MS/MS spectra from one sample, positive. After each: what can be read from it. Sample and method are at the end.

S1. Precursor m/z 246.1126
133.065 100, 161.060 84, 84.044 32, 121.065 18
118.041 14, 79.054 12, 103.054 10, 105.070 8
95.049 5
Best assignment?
Composition C14H16NO3+; not identified further. Class: Cinnamic acids and derivatives. Estimated probability 1.00. tR 6.2 min.
Peak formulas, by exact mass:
  161.060 = C10H9O2+ (loss of C4H7NO)
  133.065 = C9H9O+ (loss of C5H7NO2)
  121.065 = C8H9O+ (loss of C6H7NO2)
  118.041 = C8H6O+•
  105.070 = C8H9+ (loss of C6H7NO3)
  103.054 = C8H7+ (loss of C6H9NO3)
  95.049 = C6H7O+ (loss of C8H9NO2)
  84.044 = C4H6NO+ (loss of C10H10O2)
  79.054 = C6H7+ (loss of C8H9NO3)

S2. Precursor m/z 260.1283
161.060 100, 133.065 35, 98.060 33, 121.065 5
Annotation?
Ion C15H18NO3+, likely [M+H]+ of C15H17NO3; structure open. Estimated probability 0.89. tR 6.2 min.
Peak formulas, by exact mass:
  161.060 = C10H9O2+ (loss of C5H9NO)
  133.065 = C9H9O+ (loss of C6H9NO2)
  121.065 = C8H9O+ (loss of C7H9NO2)
  98.060 = C5H8NO+ (loss of C10H10O2)

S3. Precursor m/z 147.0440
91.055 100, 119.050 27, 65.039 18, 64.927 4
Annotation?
Composition C9H7O2+; not identified further. Estimated probability 1.00. tR 6.2 min.
Peak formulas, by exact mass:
  119.050 = C8H7O+ (loss of CO)
  91.055 = C7H7+ (loss of C2O2)
  65.039 = C5H5+ (loss of C4H2O2)

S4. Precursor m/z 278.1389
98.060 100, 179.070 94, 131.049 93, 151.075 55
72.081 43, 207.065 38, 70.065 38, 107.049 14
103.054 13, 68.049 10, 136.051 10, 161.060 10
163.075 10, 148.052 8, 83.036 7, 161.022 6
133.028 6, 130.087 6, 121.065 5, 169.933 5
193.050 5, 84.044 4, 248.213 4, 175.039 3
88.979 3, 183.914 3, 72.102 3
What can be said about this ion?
Composition C15H20NO4+; not identified further. Estimated probability 1.00. tR 6.2 min.
Peak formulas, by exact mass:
  207.065 = C11H11O4+ (loss of C4H9N)
  193.050 = C10H9O4+ (loss of C5H11N)
  179.070 = C10H11O3+ (loss of C5H9NO)
  163.075 = C10H11O2+ (loss of C5H9NO2)
  161.060 = C10H9O2+ (loss of C5H11NO2)
  161.022 = C9H5O3+ (loss of C6H15NO)
  151.075 = C9H11O2+ (loss of C6H9NO2)
  136.051 = C8H8O2+•
  133.028 = C8H5O2+ (loss of C7H15NO2)
  131.049 = C9H7O+ (loss of C6H13NO3)
  130.087 = C6H12NO2+ (loss of C9H8O2)
  121.065 = C8H9O+ (loss of C7H11NO3)
  107.049 = C7H7O+ (loss of C8H13NO3)
  103.054 = C8H7+ (loss of C7H13NO4)
  98.060 = C5H8NO+ (loss of C10H12O3)
  72.081 = C4H10N+
  70.065 = C4H8N+
  68.049 = C4H6N+

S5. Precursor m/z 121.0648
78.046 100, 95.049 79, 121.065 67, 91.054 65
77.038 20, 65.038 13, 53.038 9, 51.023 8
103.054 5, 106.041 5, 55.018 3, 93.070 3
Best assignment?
Composition C8H9O+; not identified further. Estimated probability 1.00. tR 6.2 min.
Peak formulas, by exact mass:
  121.065 = C8H9O+ (precursor)
  103.054 = C8H7+ (loss of H2O)
  95.049 = C6H7O+ (loss of C2H2)
  91.054 = C7H7+ (loss of CH2O)
  78.046 = C6H6+•
  77.038 = C6H5+ (loss of C2H4O)
  65.038 = C5H5+ (loss of C3H4O)
  53.038 = C4H5+ (loss of C4H4O)
  51.023 = C4H3+ (loss of C4H6O)

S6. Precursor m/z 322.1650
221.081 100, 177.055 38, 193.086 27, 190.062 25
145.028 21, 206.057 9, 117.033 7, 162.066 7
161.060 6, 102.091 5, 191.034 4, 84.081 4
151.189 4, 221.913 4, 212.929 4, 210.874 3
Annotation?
Composition C17H24NO5+; not identified further. Class: Cinnamic acids and derivatives. Estimated probability 0.99. tR 6.2 min.
Peak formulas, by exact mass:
  221.081 = C12H13O4+ (loss of C5H11NO)
  193.086 = C11H13O3+ (loss of C6H11NO2)
  191.034 = C10H7O4+ (loss of C7H17NO)
  190.062 = C11H10O3+•
  177.055 = C10H9O3+ (loss of C7H15NO2)
  161.060 = C10H9O2+ (loss of C7H15NO3)
  145.028 = C9H5O2+ (loss of C8H19NO3)
  117.033 = C8H5O+
  102.091 = C5H12NO+
  84.081 = C5H10N+

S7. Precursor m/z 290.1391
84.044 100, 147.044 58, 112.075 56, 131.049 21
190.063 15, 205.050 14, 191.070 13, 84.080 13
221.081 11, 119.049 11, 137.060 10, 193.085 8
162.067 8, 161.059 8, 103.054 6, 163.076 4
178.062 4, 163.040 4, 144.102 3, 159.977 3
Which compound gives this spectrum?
Ion formula probably C16H20NO4+. Estimated probability 0.73. tR 6.2 min.
Peak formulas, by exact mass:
  221.081 = C12H13O4+ (loss of C4H7N)
  205.050 = C11H9O4+ (loss of C5H11N)
  193.085 = C11H13O3+ (loss of C5H7NO)
  191.070 = C11H11O3+ (loss of C5H9NO)
  190.063 = C11H10O3+•
  163.076 = C10H11O2+ (loss of C6H9NO2)
  161.059 = C10H9O2+ (loss of C6H11NO2)
  147.044 = C9H7O2+ (loss of C7H13NO2)
  137.060 = C8H9O2+ (loss of C8H11NO2)
  131.049 = C9H7O+ (loss of C7H13NO3)
  119.049 = C8H7O+ (loss of C8H13NO3)
  112.075 = C6H10NO+ (loss of C10H10O3)
  103.054 = C8H7+ (loss of C8H13NO4)
  84.080 = C5H10N+
  84.044 = C4H6NO+

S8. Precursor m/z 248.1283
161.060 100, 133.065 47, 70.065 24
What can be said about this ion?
Ion C14H18NO3+, likely [M+H]+ of C14H17NO3; structure open. Class: Cinnamic acids and derivatives. Estimated probability 0.90. tR 6.2 min.
Peak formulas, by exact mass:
  161.060 = C10H9O2+ (loss of C4H9NO)
  133.065 = C9H9O+ (loss of C5H9NO2)
  70.065 = C4H8N+ (loss of C10H10O3)

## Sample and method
Species: Piper
Mass spectrometer: Orbitrap ID-X
Preparation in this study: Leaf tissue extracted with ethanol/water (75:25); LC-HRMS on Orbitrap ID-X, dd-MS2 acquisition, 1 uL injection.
This injection: extract: ethanol/water 75:25; material: leaf; method: LC-HRMS Orbitrap ID-X, dd-MS2, 1 uL injection
Dataset: Piper Plants LC-HRMS Screening
MassIVE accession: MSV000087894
